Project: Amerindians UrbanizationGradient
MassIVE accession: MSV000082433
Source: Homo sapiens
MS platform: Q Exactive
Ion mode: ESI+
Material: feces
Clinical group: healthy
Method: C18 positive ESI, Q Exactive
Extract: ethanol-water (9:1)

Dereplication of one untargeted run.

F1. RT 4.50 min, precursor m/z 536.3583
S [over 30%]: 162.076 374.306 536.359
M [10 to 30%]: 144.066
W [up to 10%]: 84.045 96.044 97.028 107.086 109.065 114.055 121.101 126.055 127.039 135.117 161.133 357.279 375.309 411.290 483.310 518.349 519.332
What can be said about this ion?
C30H50NO7+ fits the precursor and fragments; [M+H]+ of C30H49NO7. Structure not assigned.

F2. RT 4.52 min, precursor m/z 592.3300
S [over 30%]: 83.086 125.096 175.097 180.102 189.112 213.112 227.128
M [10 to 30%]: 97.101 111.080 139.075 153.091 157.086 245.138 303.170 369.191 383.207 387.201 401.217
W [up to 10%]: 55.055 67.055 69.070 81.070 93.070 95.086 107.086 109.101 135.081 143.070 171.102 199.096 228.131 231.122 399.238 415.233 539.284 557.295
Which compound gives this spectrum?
Ion formula C28H50NO12+; adduct and structure open. Likely class: Glycerolipids. Estimated probability 0.99.

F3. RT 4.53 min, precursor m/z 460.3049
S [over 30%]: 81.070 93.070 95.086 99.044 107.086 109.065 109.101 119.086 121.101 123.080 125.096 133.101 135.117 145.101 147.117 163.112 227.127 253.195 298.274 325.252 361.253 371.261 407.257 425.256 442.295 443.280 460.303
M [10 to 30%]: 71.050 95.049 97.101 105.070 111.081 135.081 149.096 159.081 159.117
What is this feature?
Assigned ions: 443.280 C27H39O5+, 442.295 C27H40NO4+, 361.253 C26H33O+, 298.274 C18H36NO2+, 107.086 C8H11+, 95.086 C7H11+. Ion formula C27H42NO5+; adduct and structure open. Estimated probability 0.99.

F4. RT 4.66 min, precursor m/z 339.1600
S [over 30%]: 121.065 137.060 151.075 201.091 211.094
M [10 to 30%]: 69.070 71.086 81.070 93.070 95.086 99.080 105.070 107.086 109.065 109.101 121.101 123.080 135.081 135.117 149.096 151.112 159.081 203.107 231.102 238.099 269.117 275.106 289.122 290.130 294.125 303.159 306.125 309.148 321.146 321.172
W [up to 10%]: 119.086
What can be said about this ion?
Best ion formula, uncertain: C21H23O4+. Estimated probability 0.59.

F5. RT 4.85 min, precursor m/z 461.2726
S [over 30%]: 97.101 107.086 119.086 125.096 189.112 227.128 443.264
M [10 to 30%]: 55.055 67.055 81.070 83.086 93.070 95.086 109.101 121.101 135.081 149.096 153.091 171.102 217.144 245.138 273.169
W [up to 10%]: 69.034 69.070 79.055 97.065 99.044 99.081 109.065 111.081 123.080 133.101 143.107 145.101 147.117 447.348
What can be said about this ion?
Likely formula C23H40O9 ([M+H]+, ion C23H41O9+). Likely class: Glycerolipids. Estimated probability 0.97.
